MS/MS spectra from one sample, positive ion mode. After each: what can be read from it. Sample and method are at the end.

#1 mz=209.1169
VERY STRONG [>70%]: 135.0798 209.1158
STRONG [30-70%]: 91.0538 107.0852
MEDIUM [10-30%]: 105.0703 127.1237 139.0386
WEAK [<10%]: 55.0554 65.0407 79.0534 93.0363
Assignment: Ion formula C12H17O3+; adduct and structure open. Confidence 1.00. Observed at 29 s.
Fragment ions: m/z 209.1158 C12H17O3+ precursor | m/z 139.0386 C7H7O3+ loss of C5H10 | m/z 135.0798 C9H11O+ loss of C3H6O2 | m/z 107.0852 C8H11+ | m/z 105.0703 C8H9+ | m/z 91.0538 C7H7+ | m/z 79.0534 C6H7+ | m/z 55.0554 C4H7+

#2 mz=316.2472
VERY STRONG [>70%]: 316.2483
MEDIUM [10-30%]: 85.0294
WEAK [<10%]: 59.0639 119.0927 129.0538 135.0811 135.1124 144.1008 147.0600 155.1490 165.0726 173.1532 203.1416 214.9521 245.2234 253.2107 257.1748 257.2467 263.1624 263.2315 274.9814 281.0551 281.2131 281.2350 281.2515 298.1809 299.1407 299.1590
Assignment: [M+H]+ of CAR 10:0, C17H33NO4 (rule-based lipid annotation). Branching and the place of the chain on the backbone are not determined. Observed at 29 s.
Fragment ions: m/z 316.2483 C17H34NO4+ precursor | m/z 281.2131 C17H29O3+ loss of H2O + NH3 | m/z 257.2467 C16H33O2+ loss of CHNO2 | m/z 257.1748 C14H25O4+ loss of C3H9N | m/z 173.1532 C10H21O2+ | m/z 135.0811 C9H11O+ | m/z 85.0294 C4H5O2+

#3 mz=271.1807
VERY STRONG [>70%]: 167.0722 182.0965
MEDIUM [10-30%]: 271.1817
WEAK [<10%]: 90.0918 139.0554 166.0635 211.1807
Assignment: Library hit: Doxylamine; C17H22N2O; [M+H]+; c1(C(C)(OCCN(C)C)c2ccccc2)ccccn1. Compound class: Benzenoids / Benzene and substituted derivatives. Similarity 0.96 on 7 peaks. Observed at 31 s.
Fragment ions: m/z 271.1817 C17H23N2O+ precursor | m/z 182.0965 C13H12N+ loss of C4H11NO | m/z 167.0722 C12H9N+• | m/z 139.0554 C11H7+ | m/z 90.0918 C4H12NO+

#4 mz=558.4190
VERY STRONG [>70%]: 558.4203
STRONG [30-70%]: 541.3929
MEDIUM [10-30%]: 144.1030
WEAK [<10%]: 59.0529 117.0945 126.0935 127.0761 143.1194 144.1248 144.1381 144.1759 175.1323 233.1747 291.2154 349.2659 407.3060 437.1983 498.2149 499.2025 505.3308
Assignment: Ion formula C27H60NO10+; adduct and structure open. Confidence 0.97. Observed at 40 s.
Fragment ions: m/z 558.4203 C27H60NO10+ precursor | m/z 541.3929 C27H57O10+ loss of NH3 | m/z 291.2154 C15H31O5+ | m/z 233.1747 C12H25O4+ | m/z 175.1323 C9H19O3+

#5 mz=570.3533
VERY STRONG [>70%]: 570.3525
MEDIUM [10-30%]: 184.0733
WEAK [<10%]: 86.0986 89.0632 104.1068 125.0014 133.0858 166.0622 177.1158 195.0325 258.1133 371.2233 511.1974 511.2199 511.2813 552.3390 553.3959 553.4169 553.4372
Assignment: Ion formula C30H53NO7P+; adduct and structure open. Likely class: Glycerophospholipids. Confidence 0.97. Observed at 94 s.
Fragment ions: m/z 570.3525 C30H53NO7P+ precursor | m/z 511.2813 C27H44O7P+ loss of C3H9N | m/z 371.2233 C19H34NO4P+• | m/z 258.1133 C15H16NO3+ | m/z 184.0733 C5H15NO4P+ | m/z 166.0622 C5H13NO3P+ | m/z 104.1068 C5H14NO+

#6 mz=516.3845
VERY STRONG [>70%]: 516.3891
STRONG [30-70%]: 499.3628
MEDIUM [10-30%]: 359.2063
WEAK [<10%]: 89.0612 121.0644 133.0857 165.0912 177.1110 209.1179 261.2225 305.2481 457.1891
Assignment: Likely formula C28H50O7 ([M+NH4]+, ion C28H54NO7+). Confidence 0.96. Observed at 107 s.
Structure candidates for C28H50O7 [M+NH4]+, most likely first: CCCCCCCCCCc1ccc(OCCOCCOCCOCCOCCOCCO)cc1 (0.19) | not listed (0.81)
Fragment ions: m/z 516.3891 C28H54NO7+ precursor | m/z 499.3628 C28H51O7+ loss of NH3 | m/z 359.2063 C18H31O7+ | m/z 261.2225 C18H29O+ | m/z 165.0912 C10H13O2+ | m/z 121.0644 C8H9O+

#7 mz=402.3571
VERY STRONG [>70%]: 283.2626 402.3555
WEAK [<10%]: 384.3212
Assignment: Ion formula C23H48NO4+; adduct and structure open. Confidence 0.94. Observed at 121 s.
Fragment ions: m/z 402.3555 C23H48NO4+ precursor | m/z 283.2626 C18H35O2+

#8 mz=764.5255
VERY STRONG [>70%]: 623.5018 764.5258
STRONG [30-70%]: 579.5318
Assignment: [M+H]+ of PE 38:6, C43H74NO8P (rule-based lipid annotation). Sum composition; the individual chains are not resolved. Observed at 380 s.

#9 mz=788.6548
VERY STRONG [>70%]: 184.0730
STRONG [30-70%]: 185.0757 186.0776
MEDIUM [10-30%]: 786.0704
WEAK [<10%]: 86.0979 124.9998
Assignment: Level 3: PC O-37:1 | C45H90NO7P | [M+H]+. Sum composition; the individual chains are not resolved. Observed at 418 s.
Fragment ions: m/z 184.0730 C5H15NO4P+ | m/z 124.9998 C2H6O4P+

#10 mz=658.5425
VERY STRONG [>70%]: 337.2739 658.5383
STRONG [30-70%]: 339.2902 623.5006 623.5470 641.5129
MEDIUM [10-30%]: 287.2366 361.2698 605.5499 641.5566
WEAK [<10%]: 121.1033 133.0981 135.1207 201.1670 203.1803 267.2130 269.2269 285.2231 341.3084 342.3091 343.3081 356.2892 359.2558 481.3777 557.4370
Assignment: [M+NH4]+ of DG 38:6, C41H68O5 (rule-based lipid annotation). Sum composition; the individual chains are not resolved. Observed at 440 s.
Fragment ions: m/z 658.5383 C41H72NO5+ precursor | m/z 641.5129 C41H69O5+ loss of NH3 | m/z 623.5006 C41H67O4+ loss of H2O + NH3 | m/z 339.2902 C21H39O3+ | m/z 337.2739 C21H37O3+ | m/z 287.2366 C20H31O+ | m/z 285.2231 C20H29O+ | m/z 269.2269 C20H29+ | m/z 267.2130 C20H27+ | m/z 203.1803 C15H23+

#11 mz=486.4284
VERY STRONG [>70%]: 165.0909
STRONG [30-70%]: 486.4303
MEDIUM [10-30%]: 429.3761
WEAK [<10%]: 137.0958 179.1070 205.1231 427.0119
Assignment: Ion formula C32H56NO2+; adduct and structure open. Confidence 1.00. Observed at 461 s.
Fragment ions: m/z 486.4303 C32H56NO2+ precursor | m/z 429.3761 C29H49O2+ loss of C3H7N | m/z 205.1231 C13H17O2+ | m/z 165.0909 C10H13O2+

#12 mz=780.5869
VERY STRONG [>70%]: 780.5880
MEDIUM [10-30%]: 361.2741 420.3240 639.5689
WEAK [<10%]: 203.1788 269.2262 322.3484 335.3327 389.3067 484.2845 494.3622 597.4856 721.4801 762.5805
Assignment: Likely formula C45H82NO7P ([M+H]+, ion C45H83NO7P+). Likely class: Glycerophospholipids. Confidence 1.00. Observed at 477 s.
Fragment ions: m/z 780.5880 C45H83NO7P+ precursor | m/z 762.5805 C45H81NO6P+ loss of H2O | m/z 639.5689 C43H75O3+ | m/z 494.3622 C25H53NO6P+ | m/z 484.2845 C25H43NO6P+ | m/z 389.3067 C25H41O3+ | m/z 361.2741 C23H37O3+ | m/z 335.3327 C23H43O+ | m/z 322.3484 C22H44N+ | m/z 203.1788 C15H23+

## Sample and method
Source: Homo sapiens
Method: positive mode QTOF
Clinical group: bipolar disorder (type I)
Material: fasted plasma
Project: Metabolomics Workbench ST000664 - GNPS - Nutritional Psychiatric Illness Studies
